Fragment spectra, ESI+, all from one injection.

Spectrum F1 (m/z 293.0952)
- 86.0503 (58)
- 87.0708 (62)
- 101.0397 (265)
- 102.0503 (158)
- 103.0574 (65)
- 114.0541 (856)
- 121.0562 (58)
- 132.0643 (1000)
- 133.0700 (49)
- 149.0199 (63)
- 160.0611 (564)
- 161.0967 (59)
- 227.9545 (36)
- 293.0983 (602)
C10H16N2O8, seen as [M+H]+; assigned to EDTA, O=C(O)CN(CCN(CC(=O)O)CC(=O)O)CC(=O)O. Likely class: Carboxylic acids and derivatives. RT = 292 s.
Annotated peaks: 293.0983 = C10H17N2O8+ (precursor); 160.0611 = C9H8N2O+•; 132.0643 = C5H10NO3+ loss of C5H7NO5; 114.0541 = C5H8NO2+ loss of C5H9NO6
Ranked candidates for C10H16N2O8 [M+H]+: EDTA, O=C(O)CN(CCN(CC(=O)O)CC(=O)O)CC(=O)O, p=93%; something else, p=7%

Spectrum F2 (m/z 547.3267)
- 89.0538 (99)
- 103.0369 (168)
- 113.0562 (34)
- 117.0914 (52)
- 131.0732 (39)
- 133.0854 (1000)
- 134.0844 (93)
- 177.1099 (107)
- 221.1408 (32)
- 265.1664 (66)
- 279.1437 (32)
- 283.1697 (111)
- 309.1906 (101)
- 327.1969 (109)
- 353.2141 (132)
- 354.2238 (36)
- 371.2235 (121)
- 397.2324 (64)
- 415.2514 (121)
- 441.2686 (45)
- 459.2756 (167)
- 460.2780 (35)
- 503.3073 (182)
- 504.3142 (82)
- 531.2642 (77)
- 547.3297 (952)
The ion is C24H51O13+. Likely class: Organooxygen compounds. RT = 361 s.
Annotated peaks: 547.3297 = C24H51O13+ (precursor); 503.3073 = C22H47O12+ loss of C2H4O; 459.2756 = C20H43O11+ loss of C4H8O2; 441.2686 = C20H41O10+ loss of C4H10O3; 415.2514 = C18H39O10+ loss of C6H12O3; 371.2235 = C16H35O9+ loss of C8H16O4; 353.2141 = C16H33O8+ loss of C8H18O5; 309.1906 = C14H29O7+; 283.1697 = C19H23O2+; 177.1099 = C8H17O4+; 133.0854 = C6H13O3+; 117.0914 = C6H13O2+

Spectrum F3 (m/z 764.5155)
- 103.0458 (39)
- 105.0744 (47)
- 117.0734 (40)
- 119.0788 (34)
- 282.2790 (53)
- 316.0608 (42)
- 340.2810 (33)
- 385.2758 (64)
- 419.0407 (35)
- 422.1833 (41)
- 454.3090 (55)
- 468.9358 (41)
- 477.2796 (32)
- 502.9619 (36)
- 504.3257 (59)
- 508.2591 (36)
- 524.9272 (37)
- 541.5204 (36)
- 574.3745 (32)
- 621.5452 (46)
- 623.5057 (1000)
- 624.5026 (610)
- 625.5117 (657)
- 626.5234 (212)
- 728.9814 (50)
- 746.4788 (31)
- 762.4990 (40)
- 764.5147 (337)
phosphatidylethanolamine; PE 38:6; C43H74NO8P; [M+H]+. RT = 563 s.
Annotated peaks: 764.5147 = C43H75NO8P+ (precursor); 454.3090 = C25H45NO4P+; 282.2790 = C18H36NO+

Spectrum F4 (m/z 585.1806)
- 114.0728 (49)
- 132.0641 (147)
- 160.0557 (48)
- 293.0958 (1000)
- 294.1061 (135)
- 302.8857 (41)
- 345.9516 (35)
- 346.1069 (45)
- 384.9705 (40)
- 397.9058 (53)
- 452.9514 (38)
The ion is C20H33N4O16+. Likely class: Carboxylic acids and derivatives. RT = 238 s.
Annotated peaks: 346.1069 = C9H20N3O11+; 294.1061 = C13H16N3O5+; 293.0958 = C10H17N2O8+; 132.0641 = C5H10NO3+

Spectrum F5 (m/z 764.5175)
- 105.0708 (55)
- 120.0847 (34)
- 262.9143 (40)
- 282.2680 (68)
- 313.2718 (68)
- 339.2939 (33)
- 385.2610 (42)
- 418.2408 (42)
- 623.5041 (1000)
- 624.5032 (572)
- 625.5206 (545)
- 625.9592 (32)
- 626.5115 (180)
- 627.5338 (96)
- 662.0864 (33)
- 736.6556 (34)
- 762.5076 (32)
PE 38:6, C43H74NO8P, [M+H]+; phosphatidylethanolamine by its class-specific fragments. RT = 566 s.
Annotated peaks: 627.5338 = C41H71O4+ loss of C2H4NO4P; 625.5206 = C41H69O4+ loss of C2H6NO4P; 623.5041 = C41H67O4+ loss of C2H8NO4P; 313.2718 = C19H37O3+

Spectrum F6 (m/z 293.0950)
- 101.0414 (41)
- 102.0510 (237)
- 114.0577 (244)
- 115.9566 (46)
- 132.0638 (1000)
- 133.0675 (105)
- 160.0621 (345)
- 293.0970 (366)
C10H16N2O8, seen as [M+H]+; assigned to EDTA, O=C(O)CN(CCN(CC(=O)O)CC(=O)O)CC(=O)O. Likely class: Carboxylic acids and derivatives. RT = 256 s.
Annotated peaks: 293.0970 = C10H17N2O8+ (precursor); 160.0621 = C9H8N2O+•; 132.0638 = C5H10NO3+ loss of C5H7NO5
Ranked candidates for C10H16N2O8 [M+H]+: EDTA, O=C(O)CN(CCN(CC(=O)O)CC(=O)O)CC(=O)O, p=95%; something else, p=5%

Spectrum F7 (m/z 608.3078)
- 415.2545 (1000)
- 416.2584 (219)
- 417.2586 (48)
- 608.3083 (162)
The ion is C24H50NO16+. RT = 335 s

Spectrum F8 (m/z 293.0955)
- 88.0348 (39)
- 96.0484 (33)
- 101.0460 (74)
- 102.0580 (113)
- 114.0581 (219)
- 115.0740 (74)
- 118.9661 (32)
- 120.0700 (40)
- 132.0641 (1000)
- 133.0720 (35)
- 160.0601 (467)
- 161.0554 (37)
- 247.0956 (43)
C10H16N2O8, seen as [M+H]+; assigned to EDTA, O=C(O)CN(CCN(CC(=O)O)CC(=O)O)CC(=O)O. Likely class: Carboxylic acids and derivatives. RT = 297 s.
Annotated peaks: 160.0601 = C6H10NO4+ from *CCN(CC(=O)O)CC(=O)O; 132.0641 = C5H10NO3+ loss of C5H7NO5; 115.0740 = C6H11O2+ loss of C4H6N2O6
Ranked candidates for C10H16N2O8 [M+H]+: EDTA, O=C(O)CN(CCN(CC(=O)O)CC(=O)O)CC(=O)O, p=91%; something else, p=9%

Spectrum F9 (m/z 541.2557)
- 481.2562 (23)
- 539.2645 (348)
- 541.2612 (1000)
No annotation. RT = 359 s

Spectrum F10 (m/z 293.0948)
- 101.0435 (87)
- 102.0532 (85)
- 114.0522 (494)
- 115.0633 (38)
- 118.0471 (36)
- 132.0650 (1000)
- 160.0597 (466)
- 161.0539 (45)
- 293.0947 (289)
C10H16N2O8, seen as [M+H]+; assigned to EDTA, O=C(O)CN(CCN(CC(=O)O)CC(=O)O)CC(=O)O. Likely class: Carboxylic acids and derivatives. RT = 239 s.
Annotated peaks: 293.0947 = C10H17N2O8+ (precursor); 161.0539 = C5H9N2O4+ loss of C5H8O4; 160.0597 = C6H10NO4+ from *CCN(CC(=O)O)CC(=O)O; 132.0650 = C5H10NO3+ loss of C5H7NO5; 102.0532 = C4H8NO2+ loss of C6H9NO6
Ranked candidates for C10H16N2O8 [M+H]+: EDTA, O=C(O)CN(CCN(CC(=O)O)CC(=O)O)CC(=O)O, p=93%; something else, p=7%

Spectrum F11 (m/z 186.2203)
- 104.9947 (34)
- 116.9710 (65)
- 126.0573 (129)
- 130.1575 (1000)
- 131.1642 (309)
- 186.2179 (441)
The ion is C12H28N+. Likely class: Organonitrogen compounds. RT = 479 s.
Annotated peaks: 130.1575 = C8H20N+ loss of C4H8

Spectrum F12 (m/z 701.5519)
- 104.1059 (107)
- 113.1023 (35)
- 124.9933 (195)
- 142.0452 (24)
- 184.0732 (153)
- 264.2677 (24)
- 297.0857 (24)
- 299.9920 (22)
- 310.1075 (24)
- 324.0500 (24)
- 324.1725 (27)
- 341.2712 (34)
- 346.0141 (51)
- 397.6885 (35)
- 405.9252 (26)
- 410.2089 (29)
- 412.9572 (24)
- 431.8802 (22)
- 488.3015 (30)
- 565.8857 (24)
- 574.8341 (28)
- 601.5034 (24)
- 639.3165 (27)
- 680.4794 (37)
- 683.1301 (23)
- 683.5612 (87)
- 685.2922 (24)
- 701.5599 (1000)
SM 34:2;O2, C39H77N2O6P, [M+H]+; sphingomyelin by its class-specific fragments. RT = 549 s.
Annotated peaks: 701.5599 = C39H78N2O6P+ (precursor); 601.5034 = C34H70N2O4P+ loss of C5H8O2; 264.2677 = C18H34N+; 184.0732 = C5H15NO4P+; 104.1059 = C5H14NO+

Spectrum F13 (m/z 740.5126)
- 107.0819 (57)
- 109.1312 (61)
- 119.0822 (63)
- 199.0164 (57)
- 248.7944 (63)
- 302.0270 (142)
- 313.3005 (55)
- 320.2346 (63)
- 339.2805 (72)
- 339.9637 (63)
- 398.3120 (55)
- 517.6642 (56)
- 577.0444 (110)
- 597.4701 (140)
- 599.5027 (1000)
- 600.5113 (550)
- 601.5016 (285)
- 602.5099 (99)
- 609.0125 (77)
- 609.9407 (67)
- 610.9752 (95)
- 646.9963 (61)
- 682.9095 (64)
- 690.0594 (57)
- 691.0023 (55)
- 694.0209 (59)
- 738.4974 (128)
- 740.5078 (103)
phosphatidylethanolamine; PE 36:4; C41H74NO8P; [M+H]+. RT = 538 s.
Annotated peaks: 602.5099 = C38H68NO4+ loss of C3H7O4P; 600.5113 = C35H71NO4P+ loss of C6H4O4; 599.5027 = C39H67O4+ loss of C2H8NO4P

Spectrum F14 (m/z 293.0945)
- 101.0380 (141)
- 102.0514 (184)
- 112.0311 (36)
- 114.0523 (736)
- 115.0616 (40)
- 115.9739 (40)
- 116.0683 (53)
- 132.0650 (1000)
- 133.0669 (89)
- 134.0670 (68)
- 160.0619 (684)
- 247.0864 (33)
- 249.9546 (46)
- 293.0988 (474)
C10H16N2O8, seen as [M+H]+; assigned to EDTA, O=C(O)CN(CCN(CC(=O)O)CC(=O)O)CC(=O)O. Likely class: Carboxylic acids and derivatives. RT = 244 s.
Annotated peaks: 293.0988 = C10H17N2O8+ (precursor); 160.0619 = C9H8N2O+•; 132.0650 = C5H10NO3+ loss of C5H7NO5; 101.0380 = C8H5+ loss of C2H12N2O8
Ranked candidates for C10H16N2O8 [M+H]+: EDTA, O=C(O)CN(CCN(CC(=O)O)CC(=O)O)CC(=O)O, p=93%; something else, p=7%

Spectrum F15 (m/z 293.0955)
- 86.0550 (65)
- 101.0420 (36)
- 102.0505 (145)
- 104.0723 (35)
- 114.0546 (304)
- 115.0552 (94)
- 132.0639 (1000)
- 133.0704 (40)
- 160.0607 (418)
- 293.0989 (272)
C10H16N2O8, seen as [M+H]+; assigned to EDTA, O=C(O)CN(CCN(CC(=O)O)CC(=O)O)CC(=O)O. Likely class: Carboxylic acids and derivatives. RT = 253 s.
Annotated peaks: 293.0989 = C10H17N2O8+ (precursor); 160.0607 = C6H10NO4+ from *CCN(CC(=O)O)CC(=O)O; 132.0639 = C5H10NO3+ loss of C5H7NO5; 114.0546 = C5H8NO2+ loss of C5H9NO6
Ranked candidates for C10H16N2O8 [M+H]+: EDTA, O=C(O)CN(CCN(CC(=O)O)CC(=O)O)CC(=O)O, p=94%; something else, p=6%

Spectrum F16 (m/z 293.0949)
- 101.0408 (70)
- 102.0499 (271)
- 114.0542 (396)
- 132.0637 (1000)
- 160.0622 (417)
C10H16N2O8, seen as [M+H]+; assigned to EDTA, O=C(O)CN(CCN(CC(=O)O)CC(=O)O)CC(=O)O. Likely class: Carboxylic acids and derivatives. RT = 267 s.
Annotated peaks: 160.0622 = C9H8N2O+•; 132.0637 = C5H10NO3+ loss of C5H7NO5; 114.0542 = C5H8NO2+ loss of C5H9NO6
Ranked candidates for C10H16N2O8 [M+H]+: EDTA, O=C(O)CN(CCN(CC(=O)O)CC(=O)O)CC(=O)O, p=94%; something else, p=6%

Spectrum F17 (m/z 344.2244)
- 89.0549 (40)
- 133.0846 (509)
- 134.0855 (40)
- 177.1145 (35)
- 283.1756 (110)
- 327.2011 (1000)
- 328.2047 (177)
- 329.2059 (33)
C14H30O8, seen as [M+NH4]+; assigned to heptaethylene glycol, OCCOCCOCCOCCOCCOCCOCCO. Likely class: Organooxygen compounds. RT = 323 s.
Annotated peaks: 327.2011 = C14H31O8+ loss of NH3; 283.1756 = C12H27O7+ from *OCCOCCOCCOCCOCCOCCO; 133.0846 = C6H13O3+ from *CCOCCOCCO
Ranked candidates for C14H30O8 [M+NH4]+: heptaethylene glycol, OCCOCCOCCOCCOCCOCCOCCO, p=97%; something else, p=3%

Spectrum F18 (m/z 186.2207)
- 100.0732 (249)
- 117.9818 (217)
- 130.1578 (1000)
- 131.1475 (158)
The ion is C12H28N+. Likely class: Organonitrogen compounds. RT = 482 s.
Annotated peaks: 130.1578 = C8H20N+ loss of C4H8

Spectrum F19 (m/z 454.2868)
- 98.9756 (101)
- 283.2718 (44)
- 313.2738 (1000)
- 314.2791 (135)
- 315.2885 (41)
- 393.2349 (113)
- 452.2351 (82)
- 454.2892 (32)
lysophosphatidylethanolamine; LPE 16:0; C21H44NO7P; [M+H]+. RT = 574 s.
Annotated peaks: 454.2892 = C21H45NO7P+ (precursor); 315.2885 = C19H39O3+ loss of C2H6NO4P; 313.2738 = C19H37O3+ loss of C2H8NO4P

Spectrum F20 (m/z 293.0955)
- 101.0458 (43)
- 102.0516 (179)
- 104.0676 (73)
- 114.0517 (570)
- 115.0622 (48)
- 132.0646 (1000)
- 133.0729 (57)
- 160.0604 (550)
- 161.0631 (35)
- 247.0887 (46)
C10H16N2O8, seen as [M+H]+; assigned to EDTA, O=C(O)CN(CCN(CC(=O)O)CC(=O)O)CC(=O)O. Likely class: Carboxylic acids and derivatives. RT = 232 s.
Annotated peaks: 160.0604 = C6H10NO4+ from *CCN(CC(=O)O)CC(=O)O; 132.0646 = C5H10NO3+ loss of C5H7NO5
Ranked candidates for C10H16N2O8 [M+H]+: EDTA, O=C(O)CN(CCN(CC(=O)O)CC(=O)O)CC(=O)O, p=94%; something else, p=6%

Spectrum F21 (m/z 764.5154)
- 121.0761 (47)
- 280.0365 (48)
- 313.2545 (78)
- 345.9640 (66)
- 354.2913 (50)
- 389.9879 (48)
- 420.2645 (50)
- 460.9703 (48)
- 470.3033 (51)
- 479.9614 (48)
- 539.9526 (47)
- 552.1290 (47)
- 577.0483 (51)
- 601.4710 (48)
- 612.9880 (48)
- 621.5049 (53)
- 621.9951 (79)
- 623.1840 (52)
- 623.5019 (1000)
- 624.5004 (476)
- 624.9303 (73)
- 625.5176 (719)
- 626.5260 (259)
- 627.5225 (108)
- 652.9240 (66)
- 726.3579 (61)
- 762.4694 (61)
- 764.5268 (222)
[M+H]+ of PE 38:6, C43H74NO8P (rule-based lipid annotation). RT = 544 s.
Annotated peaks: 764.5268 = C43H75NO8P+ (precursor); 625.5176 = C41H69O4+ loss of C2H6NO4P; 623.5019 = C41H67O4+ loss of C2H8NO4P; 601.4710 = C38H66O3P+ loss of C5H9NO5; 470.3033 = C25H45NO5P+

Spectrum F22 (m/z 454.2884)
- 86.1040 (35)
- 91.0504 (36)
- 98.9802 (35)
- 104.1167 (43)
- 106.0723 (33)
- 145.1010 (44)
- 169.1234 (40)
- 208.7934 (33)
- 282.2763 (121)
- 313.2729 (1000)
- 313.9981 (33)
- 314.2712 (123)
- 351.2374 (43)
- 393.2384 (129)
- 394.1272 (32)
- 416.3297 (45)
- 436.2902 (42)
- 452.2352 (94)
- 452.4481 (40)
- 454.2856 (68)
[M+H]+ of LPE 16:0, C21H44NO7P (rule-based lipid annotation). RT = 576 s.
Annotated peaks: 454.2856 = C21H45NO7P+ (precursor); 393.2384 = C19H38O6P+ loss of C2H7NO; 313.2729 = C19H37O3+ loss of C2H8NO4P; 282.2763 = C18H36NO+ loss of C3H9O6P; 145.1010 = C11H13+

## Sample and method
Organism or sample type: Homo sapiens
Instrument: micrOTOF-Q II
Study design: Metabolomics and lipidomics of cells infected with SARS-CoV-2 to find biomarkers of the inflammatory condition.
Sample: method: HPLC-MS, micrOTOF-Q II
Data set: Study on the metabolomics and lipidomics approach of cells infected by SARS-CoV-2 virus (Brazil)
Keywords: mass spectrometry, metabolomics, lipidomics, SARS-CoV-2
